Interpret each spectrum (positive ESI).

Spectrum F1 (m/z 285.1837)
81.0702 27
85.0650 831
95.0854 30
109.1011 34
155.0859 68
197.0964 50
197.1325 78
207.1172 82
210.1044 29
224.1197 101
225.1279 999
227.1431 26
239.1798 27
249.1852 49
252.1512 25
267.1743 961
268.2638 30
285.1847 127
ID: The ion is C19H25O2+. Confidence 1.00. Observed at 289 s.
Peaks: 85.0650 C5H9O+; 155.0859 C12H11+; 197.0964 C14H13O+ loss of C5H12O; 197.1325 C15H17+ loss of C4H8O2; 207.1172 C16H15+ loss of C3H10O2; 224.1197 C16H16O+•; 225.1279 C16H17O+ loss of C3H8O; 267.1743 C19H23O+ loss of H2O; 285.1847 precursor

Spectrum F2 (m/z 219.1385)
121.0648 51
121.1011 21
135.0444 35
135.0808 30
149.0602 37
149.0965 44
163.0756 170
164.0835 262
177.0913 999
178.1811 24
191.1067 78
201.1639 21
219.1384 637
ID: The ion is C14H19O2+. Confidence 0.99. Observed at 287 s.
Peaks: 121.0648 C8H9O+ loss of C6H10O; 149.0965 C10H13O+ loss of C4H6O; 163.0756 C10H11O2+ loss of C4H8; 164.0835 C10H12O2+•; 177.0913 C11H13O2+ loss of C3H6; 191.1067 C12H15O2+ loss of C2H4; 219.1384 precursor
Ranked candidates for C14H18O2 [M+H]+: 2,2,7,7-tetramethyl-3,6-dihydrofuro[3,2-g][1]benzofuran, CC1(C)Cc2ccc3c(c2O1)OC(C)(C)C3: 12%; 3,8-dimethyl-2,3,4,7,8,9-hexahydropyrano[2,3-g]chromene, CC1COc2cc3c(cc2C1)OCC(C)C3: 5%; 2,2-dimethyl-7-(2-methylprop-2-enoxy)-3H-1-benzofuran, C=C(C)COc1cccc2c1OC(C)(C)C2: 4%; none of these: 79%

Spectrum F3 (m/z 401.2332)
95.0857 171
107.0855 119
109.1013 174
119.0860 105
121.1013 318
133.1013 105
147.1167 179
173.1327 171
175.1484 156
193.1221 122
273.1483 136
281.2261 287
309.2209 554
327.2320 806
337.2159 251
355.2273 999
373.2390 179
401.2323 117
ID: The ion is C24H33O5+. Confidence 1.00. Observed at 283 s.
Peaks: 95.0857 C7H11+; 107.0855 C8H11+; 109.1013 C8H13+; 119.0860 C9H11+; 121.1013 C9H13+; 133.1013 C10H13+; 147.1167 C11H15+; 173.1327 C13H17+; 175.1484 C13H19+; 193.1221 C12H17O2+; 273.1483 C17H21O3+; 281.2261 C21H29+; 309.2209 C22H29O+ loss of C2H4O4; 327.2320 C22H31O2+ loss of C2H2O3; 337.2159 C23H29O2+ loss of CH2O2 + H2O; 355.2273 C23H31O3+ loss of CH2O2; 373.2390 C23H33O4+ loss of CO; 401.2323 precursor

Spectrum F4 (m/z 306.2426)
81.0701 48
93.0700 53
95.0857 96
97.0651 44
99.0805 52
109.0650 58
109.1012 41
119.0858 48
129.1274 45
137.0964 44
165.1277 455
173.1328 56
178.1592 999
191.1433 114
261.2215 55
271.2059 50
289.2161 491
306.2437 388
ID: The ion is C19H32NO2+. Confidence 0.99. Observed at 290 s.
Peaks: 81.0701 C6H9+; 93.0700 C7H9+; 95.0857 C7H11+; 97.0651 C6H9O+; 99.0805 C6H11O+; 109.0650 C7H9O+; 109.1012 C8H13+; 119.0858 C9H11+; 129.1274 C8H17O+; 137.0964 C9H13O+; 165.1277 C11H17O+; 173.1328 C13H17+; 178.1592 C12H20N+; 191.1433 C13H19O+; 261.2215 C18H29O+ loss of CH3NO; 271.2059 C19H27O+ loss of H2O + NH3; 289.2161 C19H29O2+ loss of NH3; 306.2437 precursor

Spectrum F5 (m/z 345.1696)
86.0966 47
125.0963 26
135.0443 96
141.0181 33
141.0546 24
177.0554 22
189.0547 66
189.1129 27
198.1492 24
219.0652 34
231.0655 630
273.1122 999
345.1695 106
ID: The ion is C20H25O5+. Confidence 0.99. Observed at 280 s.
Peaks: 135.0443 C8H7O2+; 189.0547 C11H9O3+; 231.0655 C13H11O4+; 273.1122 C16H17O4+ loss of C4H8O; 345.1695 precursor

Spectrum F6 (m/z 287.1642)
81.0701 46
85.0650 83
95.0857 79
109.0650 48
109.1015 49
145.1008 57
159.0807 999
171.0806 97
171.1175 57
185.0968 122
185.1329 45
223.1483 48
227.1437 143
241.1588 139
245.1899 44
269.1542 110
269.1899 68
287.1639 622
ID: The ion is C18H23O3+. Class: Prenol lipids. Confidence 1.00. Observed at 286 s.
Peaks: 81.0701 C6H9+; 85.0650 C5H9O+; 95.0857 C7H11+; 109.0650 C7H9O+; 109.1015 C8H13+; 145.1008 C11H13+; 159.0807 C11H11O+; 171.0806 C12H11O+; 171.1175 C13H15+; 185.0968 C13H13O+; 185.1329 C14H17+; 223.1483 C17H19+ loss of CH2O2 + H2O; 227.1437 C16H19O+ loss of C2H4O2; 241.1588 C17H21O+ loss of CH2O2; 269.1542 C18H21O2+ loss of H2O; 287.1639 precursor

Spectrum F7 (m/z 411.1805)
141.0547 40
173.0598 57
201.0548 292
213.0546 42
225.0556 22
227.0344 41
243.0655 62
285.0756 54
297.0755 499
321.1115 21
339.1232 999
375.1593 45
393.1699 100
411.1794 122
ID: The ion is C24H27O6+. Confidence 0.93. Observed at 291 s.
Peaks: 173.0598 C11H9O2+; 201.0548 C12H9O3+; 213.0546 C13H9O3+; 227.0344 C13H7O4+; 243.0655 C14H11O4+; 285.0756 C16H13O5+; 297.0755 C17H13O5+; 339.1232 C20H19O5+ loss of C4H8O; 375.1593 C24H23O4+ loss of 2 H2O; 393.1699 C24H25O5+ loss of H2O; 411.1794 precursor

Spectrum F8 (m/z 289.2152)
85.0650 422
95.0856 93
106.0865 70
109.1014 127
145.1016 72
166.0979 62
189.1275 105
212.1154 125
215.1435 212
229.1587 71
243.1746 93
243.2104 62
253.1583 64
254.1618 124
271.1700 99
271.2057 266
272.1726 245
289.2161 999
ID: The ion is C19H29O2+. Confidence 1.00. Observed at 292 s.
Peaks: 85.0650 C5H9O+; 95.0856 C7H11+; 109.1014 C8H13+; 145.1016 C11H13+; 189.1275 C13H17O+; 215.1435 C15H19O+ loss of C4H10O; 229.1587 C16H21O+ loss of C3H8O; 243.1746 C17H23O+ loss of C2H6O; 243.2104 C18H27+ loss of CH2O2; 271.2057 C19H27O+ loss of H2O; 289.2161 precursor

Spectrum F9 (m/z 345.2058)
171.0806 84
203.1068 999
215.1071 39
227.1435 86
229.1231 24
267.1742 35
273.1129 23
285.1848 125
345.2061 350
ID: The ion is C21H29O4+. Class: Prenol lipids. Confidence 1.00. Observed at 283 s.
Peaks: 171.0806 C12H11O+; 203.1068 C13H15O2+; 227.1435 C16H19O+; 285.1848 C19H25O2+ loss of C2H4O2; 345.2061 precursor

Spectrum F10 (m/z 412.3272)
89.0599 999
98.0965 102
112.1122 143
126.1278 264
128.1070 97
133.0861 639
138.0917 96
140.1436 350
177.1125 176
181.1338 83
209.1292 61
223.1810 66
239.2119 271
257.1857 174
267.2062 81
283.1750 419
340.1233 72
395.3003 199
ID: The ion is C20H46NO7+. Class: Organooxygen compounds. Confidence 0.99. Observed at 285 s.
Peaks: 89.0599 C4H9O2+; 133.0861 C6H13O3+; 177.1125 C8H17O4+; 283.1750 C12H27O7+; 395.3003 C20H43O7+ loss of NH3

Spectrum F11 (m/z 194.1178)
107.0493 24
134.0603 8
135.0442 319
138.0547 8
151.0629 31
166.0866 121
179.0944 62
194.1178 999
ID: The ion is C11H16NO2+. Confidence 1.00. Observed at 281 s.
Peaks: 107.0493 C7H7O+ loss of C4H9NO; 135.0442 C8H7O2+ loss of C3H9N; 166.0866 C9H12NO2+ loss of C2H4; 179.0944 C10H13NO2+•; 194.1178 precursor
Ranked candidates: Ethyl 4-(dimethylamino)benzoate, CCOC(=O)c1ccc(N(C)C)cc1 as [M+H]+: 24%; 2-ethoxy-4-[1-hydroxy-2-(methylamino)ethyl]phenol, CCOc1cc(C(O)CNC)ccc1O as [M+H-H2O]+: 7%; none of these: 69%

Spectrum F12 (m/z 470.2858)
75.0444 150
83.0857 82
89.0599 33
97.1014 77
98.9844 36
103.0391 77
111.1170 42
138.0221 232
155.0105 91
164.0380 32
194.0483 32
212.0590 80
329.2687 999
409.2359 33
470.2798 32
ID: The ion is C21H45NO8P+. Class: Glycerophospholipids. Confidence 0.99. Observed at 290 s.
Peaks: 75.0444 C3H7O2+; 83.0857 C6H11+; 97.1014 C7H13+; 103.0391 C4H7O3+; 111.1170 C8H15+; 155.0105 C3H8O5P+; 329.2687 C19H37O4+

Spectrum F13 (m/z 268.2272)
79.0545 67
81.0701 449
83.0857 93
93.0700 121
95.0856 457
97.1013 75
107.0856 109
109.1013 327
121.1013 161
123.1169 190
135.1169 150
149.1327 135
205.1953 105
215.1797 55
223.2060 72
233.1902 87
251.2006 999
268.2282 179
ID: The ion is C16H30NO2+. Confidence 0.97. Observed at 293 s.
Peaks: 79.0545 C6H7+; 81.0701 C6H9+; 83.0857 C6H11+; 93.0700 C7H9+; 95.0856 C7H11+; 97.1013 C7H13+; 107.0856 C8H11+; 109.1013 C8H13+; 121.1013 C9H13+; 123.1169 C9H15+; 135.1169 C10H15+; 149.1327 C11H17+; 205.1953 C15H25+ loss of CH5NO2; 215.1797 C16H23+ loss of 2 H2O + NH3; 223.2060 C15H27O+ loss of CH3NO; 233.1902 C16H25O+ loss of H2O + NH3; 251.2006 C16H27O2+ loss of NH3; 268.2282 precursor

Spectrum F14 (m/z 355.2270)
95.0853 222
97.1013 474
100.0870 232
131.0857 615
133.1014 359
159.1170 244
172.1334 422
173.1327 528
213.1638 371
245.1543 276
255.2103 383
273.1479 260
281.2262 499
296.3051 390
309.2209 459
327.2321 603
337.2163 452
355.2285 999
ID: The ion is C23H31O3+. Confidence 0.99. Observed at 286 s.
Peaks: 95.0853 C7H11+; 97.1013 C7H13+; 131.0857 C10H11+; 133.1014 C10H13+; 159.1170 C12H15+; 173.1327 C13H17+; 213.1638 C16H21+; 245.1543 C16H21O2+; 255.2103 C19H27+; 273.1479 C17H21O3+ loss of C6H10; 281.2262 C21H29+ loss of C2H2O3; 309.2209 C22H29O+ loss of CH2O2; 327.2321 C22H31O2+ loss of CO; 337.2163 C23H29O2+ loss of H2O; 355.2285 precursor
Ranked candidates for C23H30O3 [M+H]+: CC(C)c1ccc2c(c1)CCC1C2(C)CCCC1(C)C1CC(=O)OC1=O (in silico): 10%; none of these: 90%

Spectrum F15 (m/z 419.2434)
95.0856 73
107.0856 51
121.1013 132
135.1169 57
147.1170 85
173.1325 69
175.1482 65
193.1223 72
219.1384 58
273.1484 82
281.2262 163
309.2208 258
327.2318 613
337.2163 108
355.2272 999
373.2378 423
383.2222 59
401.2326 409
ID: The ion is C24H35O6+. Confidence 1.00. Observed at 283 s.
Peaks: 95.0856 C7H11+; 107.0856 C8H11+; 121.1013 C9H13+; 135.1169 C10H15+; 147.1170 C11H15+; 173.1325 C13H17+; 175.1482 C13H19+; 193.1223 C12H17O2+; 219.1384 C14H19O2+; 273.1484 C17H21O3+; 281.2262 C21H29+; 309.2208 C22H29O+; 327.2318 C22H31O2+ loss of C2H4O4; 337.2163 C23H29O2+ loss of CH6O4; 355.2272 C23H31O3+ loss of CH2O2 + H2O; 373.2378 C23H33O4+ loss of CH2O2; 383.2222 C24H31O4+ loss of 2 H2O; 401.2326 C24H33O5+ loss of H2O

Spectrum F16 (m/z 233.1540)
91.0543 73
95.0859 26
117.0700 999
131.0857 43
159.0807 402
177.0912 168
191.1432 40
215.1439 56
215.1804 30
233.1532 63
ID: The ion is C15H21O2+. Confidence 0.99. Observed at 281 s.
Peaks: 91.0543 C7H7+; 117.0700 C9H9+; 131.0857 C10H11+; 159.0807 C11H11O+ loss of C4H10O; 177.0912 C11H13O2+ loss of C4H8; 191.1432 C13H19O+ loss of C2H2O; 215.1439 C15H19O+ loss of H2O; 233.1532 precursor

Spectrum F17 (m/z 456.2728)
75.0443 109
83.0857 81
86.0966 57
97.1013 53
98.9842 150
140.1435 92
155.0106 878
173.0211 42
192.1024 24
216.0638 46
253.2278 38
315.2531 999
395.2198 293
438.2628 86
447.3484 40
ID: The ion is C20H43NO8P+. Class: Glycerophospholipids. Confidence 1.00. Observed at 282 s.
Peaks: 75.0443 C3H7O2+; 83.0857 C6H11+; 86.0966 C5H12N+; 97.1013 C7H13+; 98.9842 H4O4P+; 140.1435 C9H18N+; 155.0106 C3H8O5P+; 173.0211 C3H10O6P+; 216.0638 C5H15NO6P+; 315.2531 C18H35O4+; 395.2198 C18H36O7P+ loss of C2H7NO; 438.2628 C20H41NO7P+ loss of H2O

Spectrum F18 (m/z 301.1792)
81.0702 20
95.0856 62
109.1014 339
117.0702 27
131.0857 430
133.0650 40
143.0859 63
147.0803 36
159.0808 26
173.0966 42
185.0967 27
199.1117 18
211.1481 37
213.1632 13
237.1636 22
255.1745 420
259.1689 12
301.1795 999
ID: The ion is C19H25O3+. Class: Prenol lipids. Confidence 1.00. Observed at 286 s.
Peaks: 81.0702 C6H9+; 95.0856 C7H11+; 109.1014 C8H13+; 117.0702 C9H9+; 131.0857 C10H11+; 133.0650 C9H9O+; 143.0859 C11H11+; 147.0803 C10H11O+; 159.0808 C11H11O+; 173.0966 C12H13O+; 185.0967 C13H13O+; 199.1117 C14H15O+; 211.1481 C16H19+ loss of C3H6O3; 237.1636 C18H21+ loss of CH2O2 + H2O; 255.1745 C18H23O+ loss of CH2O2; 301.1795 precursor

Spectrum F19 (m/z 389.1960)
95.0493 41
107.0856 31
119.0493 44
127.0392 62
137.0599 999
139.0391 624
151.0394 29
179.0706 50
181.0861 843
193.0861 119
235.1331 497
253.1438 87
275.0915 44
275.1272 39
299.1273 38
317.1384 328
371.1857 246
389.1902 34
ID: The ion is C22H29O6+. Confidence 1.00. Observed at 288 s.
Peaks: 95.0493 C6H7O+; 119.0493 C8H7O+; 127.0392 C6H7O3+; 137.0599 C8H9O2+; 139.0391 C7H7O3+; 179.0706 C10H11O3+; 181.0861 C10H13O3+; 193.0861 C11H13O3+; 235.1331 C14H19O3+; 253.1438 C14H21O4+; 275.0915 C15H15O5+; 317.1384 C18H21O5+ loss of C4H8O; 371.1857 C22H27O5+ loss of H2O

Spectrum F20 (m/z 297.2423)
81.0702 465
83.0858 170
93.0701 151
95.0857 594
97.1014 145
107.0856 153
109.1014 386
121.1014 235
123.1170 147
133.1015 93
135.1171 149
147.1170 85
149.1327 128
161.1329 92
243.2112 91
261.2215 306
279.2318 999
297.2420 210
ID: The ion is C18H33O3+. Confidence 1.00. Observed at 291 s.
Peaks: 81.0702 C6H9+; 83.0858 C6H11+; 93.0701 C7H9+; 95.0857 C7H11+; 97.1014 C7H13+; 107.0856 C8H11+; 109.1014 C8H13+; 121.1014 C9H13+; 123.1170 C9H15+; 133.1015 C10H13+; 135.1171 C10H15+; 147.1170 C11H15+; 149.1327 C11H17+; 161.1329 C12H17+; 243.2112 C18H27+ loss of 3 H2O; 261.2215 C18H29O+ loss of 2 H2O; 279.2318 C18H31O2+ loss of H2O; 297.2420 precursor

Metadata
Source: Amycolatopsis
Instrument: Q-Exactive
Study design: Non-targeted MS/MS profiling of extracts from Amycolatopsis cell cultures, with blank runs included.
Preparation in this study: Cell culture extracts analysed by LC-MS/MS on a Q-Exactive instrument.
Method: Q-Exactive LC-MS/MS
Material: cell culture extract
Data set: Amycolatopsis Extracts
Repository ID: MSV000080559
